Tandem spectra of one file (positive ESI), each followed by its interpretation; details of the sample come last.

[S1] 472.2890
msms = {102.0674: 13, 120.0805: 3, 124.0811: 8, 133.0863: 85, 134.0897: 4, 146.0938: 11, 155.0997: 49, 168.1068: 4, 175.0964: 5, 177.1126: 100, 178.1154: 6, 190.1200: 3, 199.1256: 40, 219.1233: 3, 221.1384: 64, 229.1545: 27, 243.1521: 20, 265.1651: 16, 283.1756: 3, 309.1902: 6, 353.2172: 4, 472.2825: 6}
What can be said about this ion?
Unassigned. tR 241 s.

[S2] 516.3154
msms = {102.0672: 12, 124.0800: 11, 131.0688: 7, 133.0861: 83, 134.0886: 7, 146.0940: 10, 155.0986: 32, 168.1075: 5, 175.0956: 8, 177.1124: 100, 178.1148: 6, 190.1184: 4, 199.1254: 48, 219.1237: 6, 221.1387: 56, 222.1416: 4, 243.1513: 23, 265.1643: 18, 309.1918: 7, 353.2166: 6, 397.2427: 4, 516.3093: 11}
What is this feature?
Not annotated. tR 245 s.

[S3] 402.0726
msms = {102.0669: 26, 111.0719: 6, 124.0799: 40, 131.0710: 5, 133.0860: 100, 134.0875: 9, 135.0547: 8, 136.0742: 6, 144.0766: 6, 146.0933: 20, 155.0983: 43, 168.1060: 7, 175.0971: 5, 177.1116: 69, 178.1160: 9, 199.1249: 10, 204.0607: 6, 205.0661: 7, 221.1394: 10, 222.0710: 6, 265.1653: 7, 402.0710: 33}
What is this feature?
C16H15F3N3O4S+; most likely C16H14F3N3O4S as [M+H]+. No structure assigned. tR 250 s.
Peak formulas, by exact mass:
402.0710 = C16H15F3N3O4S+ (precursor)
144.0766 = C5H10N3O2+
135.0547 = C7H7N2O+
131.0710 = C6H11O3+
111.0719 = C3H9F2N2+
102.0669 = C3H8N3O+
Structure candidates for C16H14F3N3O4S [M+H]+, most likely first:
Cc1c(OCC(F)(F)F)ccnc1CS(=O)(=O)c1nc2ccc(O)cc2[nH]1, p=0.50
Cc1c(OCC(F)(F)F)cc[n+]([O-])c1CS(=O)(=O)c1nc2ccccc2[nH]1, p=0.09
not listed, p=0.41

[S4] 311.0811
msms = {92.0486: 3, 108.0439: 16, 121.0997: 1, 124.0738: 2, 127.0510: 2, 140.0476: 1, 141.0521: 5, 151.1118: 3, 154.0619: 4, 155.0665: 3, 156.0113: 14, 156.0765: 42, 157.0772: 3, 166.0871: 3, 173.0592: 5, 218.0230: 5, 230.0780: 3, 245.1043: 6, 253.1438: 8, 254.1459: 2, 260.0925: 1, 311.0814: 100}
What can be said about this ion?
Composition C12H15N4O4S+; not identified further. tR 256 s.
Peak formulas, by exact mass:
311.0814 = C12H15N4O4S+ (precursor)
245.1043 = C12H13N4O2+ loss of H2O2S
218.0230 = C6H8N3O4S+ loss of C6H7N
166.0871 = C9H12NO2+
156.0765 = C6H10N3O2+
156.0113 = C6H6NO2S+
151.1118 = C10H15O+
127.0510 = C5H7N2O2+
108.0439 = C6H6NO+
92.0486 = C6H6N+

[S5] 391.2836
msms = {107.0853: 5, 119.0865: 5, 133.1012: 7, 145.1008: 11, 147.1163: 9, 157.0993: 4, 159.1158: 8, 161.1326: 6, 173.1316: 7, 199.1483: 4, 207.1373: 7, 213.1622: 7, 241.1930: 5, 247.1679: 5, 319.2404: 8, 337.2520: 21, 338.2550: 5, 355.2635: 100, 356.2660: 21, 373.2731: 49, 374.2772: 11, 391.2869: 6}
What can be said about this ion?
Composition C24H39O4+; not identified further. tR 266 s.
Peak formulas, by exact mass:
391.2869 = C24H39O4+ (precursor)
373.2731 = C24H37O3+ loss of H2O
355.2635 = C24H35O2+ loss of 2 H2O
337.2520 = C24H33O+ loss of 3 H2O
319.2404 = C24H31+ loss of H8O4
247.1679 = C16H23O2+
207.1373 = C13H19O2+
199.1483 = C15H19+
173.1316 = C13H17+
161.1326 = C12H17+
159.1158 = C12H15+
147.1163 = C11H15+
145.1008 = C11H13+
133.1012 = C10H13+
107.0853 = C8H11+

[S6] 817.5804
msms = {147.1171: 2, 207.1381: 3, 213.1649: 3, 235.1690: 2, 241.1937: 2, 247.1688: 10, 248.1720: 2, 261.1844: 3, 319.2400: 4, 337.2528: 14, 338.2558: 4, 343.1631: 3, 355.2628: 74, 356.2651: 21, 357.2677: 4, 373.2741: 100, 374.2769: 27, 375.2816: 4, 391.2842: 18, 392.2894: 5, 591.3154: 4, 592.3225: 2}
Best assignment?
Tentative composition C48H81O10+. tR 266 s.
Peak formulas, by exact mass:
391.2842 = C24H39O4+
373.2741 = C24H37O3+
355.2628 = C24H35O2+
337.2528 = C24H33O+
319.2400 = C24H31+
247.1688 = C16H23O2+
Structure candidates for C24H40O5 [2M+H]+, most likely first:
cholic acid, CC(CCC(=O)O)C1CCC2C3C(O)CC4CC(O)CCC4(C)C3CC(O)C12C, p=0.30
not listed, p=0.70

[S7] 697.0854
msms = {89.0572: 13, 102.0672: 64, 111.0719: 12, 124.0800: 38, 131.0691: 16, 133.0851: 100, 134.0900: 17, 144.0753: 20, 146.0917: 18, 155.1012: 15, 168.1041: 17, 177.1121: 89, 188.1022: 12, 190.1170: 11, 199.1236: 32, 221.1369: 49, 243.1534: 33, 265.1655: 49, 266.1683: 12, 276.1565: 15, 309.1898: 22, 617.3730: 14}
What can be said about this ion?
Unknown. tR 269 s.

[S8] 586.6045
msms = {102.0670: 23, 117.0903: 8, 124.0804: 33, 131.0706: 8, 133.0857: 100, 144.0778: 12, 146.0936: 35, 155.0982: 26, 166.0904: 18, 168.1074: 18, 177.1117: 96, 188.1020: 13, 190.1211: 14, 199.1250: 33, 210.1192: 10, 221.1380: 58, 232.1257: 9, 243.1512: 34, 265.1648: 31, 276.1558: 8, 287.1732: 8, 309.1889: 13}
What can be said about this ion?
Not annotated. tR 272 s.

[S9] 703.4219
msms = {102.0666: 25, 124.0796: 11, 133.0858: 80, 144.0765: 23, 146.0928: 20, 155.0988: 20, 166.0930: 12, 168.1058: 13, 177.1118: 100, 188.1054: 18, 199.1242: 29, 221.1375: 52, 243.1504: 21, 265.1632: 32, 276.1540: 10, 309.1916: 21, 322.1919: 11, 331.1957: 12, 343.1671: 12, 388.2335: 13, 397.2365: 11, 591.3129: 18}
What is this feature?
No confident match or formula. tR 278 s.

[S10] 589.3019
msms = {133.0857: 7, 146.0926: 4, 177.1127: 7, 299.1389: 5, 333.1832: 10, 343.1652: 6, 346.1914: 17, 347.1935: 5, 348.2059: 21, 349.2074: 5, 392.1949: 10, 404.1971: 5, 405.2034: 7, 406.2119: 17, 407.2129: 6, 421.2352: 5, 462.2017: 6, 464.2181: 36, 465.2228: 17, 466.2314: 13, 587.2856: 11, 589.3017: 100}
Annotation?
C33H41N4O6+; most likely C33H40N4O6 as [M+H]+. No structure assigned. tR 280 s.
Peak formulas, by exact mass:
589.3017 = C33H41N4O6+ (precursor)
466.2314 = C26H32N3O5+
464.2181 = C26H30N3O5+
462.2017 = C26H28N3O5+
406.2119 = C24H28N3O3+
404.1971 = C24H26N3O3+
392.1949 = C23H26N3O3+
348.2059 = C22H26N3O+
346.1914 = C22H24N3O+
343.1652 = C19H23N2O4+
299.1389 = C17H19N2O3+
146.0926 = C5H12N3O2+
Structure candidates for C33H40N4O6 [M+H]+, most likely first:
CC=C1C(=Cc2[nH]c(C=C3N=C(CC4NC(=O)C(CC)=C4C)C(C)=C3CCC(=O)O)c(CCC(=O)O)c2C)NC(=O)C1C (in silico), p=0.11
not listed, p=0.89

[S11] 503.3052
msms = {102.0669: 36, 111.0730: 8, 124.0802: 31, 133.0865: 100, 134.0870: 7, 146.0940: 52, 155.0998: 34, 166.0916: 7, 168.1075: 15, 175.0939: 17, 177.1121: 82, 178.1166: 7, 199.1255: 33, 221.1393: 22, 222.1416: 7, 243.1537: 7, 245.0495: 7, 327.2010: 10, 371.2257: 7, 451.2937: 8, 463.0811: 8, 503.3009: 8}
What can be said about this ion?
Composition C22H47O12+; not identified further. Possibly formed in the source. tR 290 s.
Peak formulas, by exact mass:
503.3009 = C22H47O12+ (precursor)
371.2257 = C16H35O9+
327.2010 = C14H31O8+
245.0495 = C6H13O10+
221.1393 = C10H21O5+
177.1121 = C8H17O4+
133.0865 = C6H13O3+

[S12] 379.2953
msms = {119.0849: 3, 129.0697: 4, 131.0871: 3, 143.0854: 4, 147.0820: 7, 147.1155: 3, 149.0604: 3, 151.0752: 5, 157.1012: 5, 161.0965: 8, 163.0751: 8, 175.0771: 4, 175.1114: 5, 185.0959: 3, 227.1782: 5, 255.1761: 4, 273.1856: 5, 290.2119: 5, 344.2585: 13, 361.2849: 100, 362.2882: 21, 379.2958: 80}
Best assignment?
Tentative composition C22H39N2O3+. tR 293 s.
Peak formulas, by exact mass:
379.2958 = C22H39N2O3+ (precursor)
361.2849 = C22H37N2O2+ loss of H2O
344.2585 = C22H34NO2+ loss of H2O + NH3
290.2119 = C18H28NO2+ loss of C4H11NO
175.1114 = C12H15O+
163.0751 = C10H11O2+
161.0965 = C11H13O+
157.1012 = C12H13+
151.0752 = C9H11O2+

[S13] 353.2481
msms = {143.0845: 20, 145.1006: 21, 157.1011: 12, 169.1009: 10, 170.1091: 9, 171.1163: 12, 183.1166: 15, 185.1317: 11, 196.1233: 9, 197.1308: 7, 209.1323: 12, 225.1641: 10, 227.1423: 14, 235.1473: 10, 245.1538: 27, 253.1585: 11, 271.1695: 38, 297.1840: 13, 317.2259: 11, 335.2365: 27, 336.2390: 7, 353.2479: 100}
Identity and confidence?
Composition C24H33O2+; not identified further. Possibly formed in the source. tR 296 s.
Peak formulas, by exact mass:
353.2479 = C24H33O2+ (precursor)
335.2365 = C24H31O+ loss of H2O
317.2259 = C24H29+ loss of 2 H2O
297.1840 = C20H25O2+ loss of C4H8
271.1695 = C18H23O2+ loss of C6H10
253.1585 = C18H21O+
245.1538 = C16H21O2+
235.1473 = C18H19+
227.1423 = C16H19O+
225.1641 = C17H21+
209.1323 = C16H17+
185.1317 = C14H17+
183.1166 = C14H15+
171.1163 = C13H15+
170.1091 = C13H14+•
169.1009 = C13H13+
157.1011 = C12H13+
145.1006 = C11H13+
143.0845 = C11H11+

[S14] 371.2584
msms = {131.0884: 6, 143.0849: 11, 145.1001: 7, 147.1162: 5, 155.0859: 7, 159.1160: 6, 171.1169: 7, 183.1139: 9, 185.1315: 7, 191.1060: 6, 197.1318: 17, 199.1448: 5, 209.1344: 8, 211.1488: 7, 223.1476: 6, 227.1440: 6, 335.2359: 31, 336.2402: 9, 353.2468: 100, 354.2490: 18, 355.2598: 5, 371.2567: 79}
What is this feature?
Composition C24H35O3+; not identified further. Class: Steroids and steroid derivatives. tR 296 s.
Peak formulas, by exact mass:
371.2567 = C24H35O3+ (precursor)
353.2468 = C24H33O2+ loss of H2O
335.2359 = C24H31O+ loss of 2 H2O
227.1440 = C16H19O+
223.1476 = C17H19+
211.1488 = C16H19+
197.1318 = C15H17+
191.1060 = C12H15O2+
185.1315 = C14H17+
171.1169 = C13H15+
159.1160 = C12H15+
155.0859 = C12H11+
147.1162 = C11H15+
145.1001 = C11H13+
143.0849 = C11H11+

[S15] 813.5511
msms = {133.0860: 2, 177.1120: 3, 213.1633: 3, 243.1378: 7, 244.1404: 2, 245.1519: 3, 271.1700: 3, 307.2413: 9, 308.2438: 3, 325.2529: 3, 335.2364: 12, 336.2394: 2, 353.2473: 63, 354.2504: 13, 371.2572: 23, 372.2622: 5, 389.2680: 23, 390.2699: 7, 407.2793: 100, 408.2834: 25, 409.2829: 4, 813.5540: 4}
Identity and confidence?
Composition C48H77O10+; not identified further. Class: Steroids and steroid derivatives. tR 297 s.
Peak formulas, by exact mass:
813.5540 = C48H77O10+ (precursor)
407.2793 = C24H39O5+
389.2680 = C24H37O4+
371.2572 = C24H35O3+
353.2473 = C24H33O2+
335.2364 = C24H31O+
307.2413 = C23H31+
243.1378 = C16H19O2+

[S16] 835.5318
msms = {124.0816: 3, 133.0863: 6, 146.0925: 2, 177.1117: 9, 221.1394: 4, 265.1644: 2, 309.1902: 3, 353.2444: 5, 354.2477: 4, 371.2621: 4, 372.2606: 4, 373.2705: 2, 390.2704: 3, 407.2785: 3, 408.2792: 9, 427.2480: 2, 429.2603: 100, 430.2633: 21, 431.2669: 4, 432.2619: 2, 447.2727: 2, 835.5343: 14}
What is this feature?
Composition C48H76NaO10+; not identified further. tR 298 s.
Peak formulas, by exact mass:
835.5343 = C48H76NaO10+ (precursor)
429.2603 = C24H38NaO5+
353.2444 = C22H34NaO2+

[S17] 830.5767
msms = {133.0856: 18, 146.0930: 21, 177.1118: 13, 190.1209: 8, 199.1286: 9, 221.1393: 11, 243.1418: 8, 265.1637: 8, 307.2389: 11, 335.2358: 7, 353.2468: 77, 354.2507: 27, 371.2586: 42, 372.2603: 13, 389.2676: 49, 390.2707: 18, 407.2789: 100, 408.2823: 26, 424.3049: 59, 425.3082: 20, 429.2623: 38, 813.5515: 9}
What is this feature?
Composition C48H80NO10+; not identified further. Another ion of the same compound would help confirm this. tR 298 s.
Peak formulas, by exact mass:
813.5515 = C48H77O10+ loss of NH3
429.2623 = C26H37O5+
424.3049 = C24H42NO5+
407.2789 = C24H39O5+
389.2676 = C24H37O4+
371.2586 = C24H35O3+
353.2468 = C24H33O2+
335.2358 = C24H31O+
265.1637 = C12H25O6+

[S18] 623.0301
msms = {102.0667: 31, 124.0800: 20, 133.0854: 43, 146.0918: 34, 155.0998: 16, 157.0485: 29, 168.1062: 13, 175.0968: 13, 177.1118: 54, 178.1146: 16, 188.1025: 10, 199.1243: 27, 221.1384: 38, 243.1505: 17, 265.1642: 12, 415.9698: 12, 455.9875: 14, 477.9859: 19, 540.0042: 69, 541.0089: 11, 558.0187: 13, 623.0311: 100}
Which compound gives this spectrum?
Unassigned. tR 302 s.

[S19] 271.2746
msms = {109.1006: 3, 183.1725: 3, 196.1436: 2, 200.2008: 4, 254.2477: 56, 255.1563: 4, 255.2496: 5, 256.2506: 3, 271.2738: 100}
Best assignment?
[M+H]+ of putrescine-C12:0 (C16H34N2O); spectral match. CCCCCCCCCCCC(=O)NCCCCN Chain isomers are possible. tR 307 s.
Peak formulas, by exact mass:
271.2738 = C16H35N2O+ (precursor)
254.2477 = C16H32NO+ loss of NH3
200.2008 = C12H26NO+ loss of C4H9N
109.1006 = C8H13+

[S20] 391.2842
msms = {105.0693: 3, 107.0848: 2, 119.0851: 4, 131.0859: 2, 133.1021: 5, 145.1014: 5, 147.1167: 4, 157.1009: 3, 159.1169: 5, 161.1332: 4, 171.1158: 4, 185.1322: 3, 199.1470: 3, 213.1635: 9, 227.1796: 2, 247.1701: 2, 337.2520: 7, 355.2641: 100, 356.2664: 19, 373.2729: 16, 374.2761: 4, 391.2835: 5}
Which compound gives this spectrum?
Composition C24H39O4+; not identified further. tR 310 s.
Peak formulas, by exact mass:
391.2835 = C24H39O4+ (precursor)
373.2729 = C24H37O3+ loss of H2O
355.2641 = C24H35O2+ loss of 2 H2O
337.2520 = C24H33O+ loss of 3 H2O
213.1635 = C16H21+
161.1332 = C12H17+
159.1169 = C12H15+
145.1014 = C11H13+

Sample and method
Species: Homo sapiens
Acquired on: maXis
Study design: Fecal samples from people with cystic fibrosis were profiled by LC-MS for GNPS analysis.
Sample: material: feces; clinical group: cystic fibrosis
Project: CF Fecal study
Tags: cystic fibrosis, fecal
Accession: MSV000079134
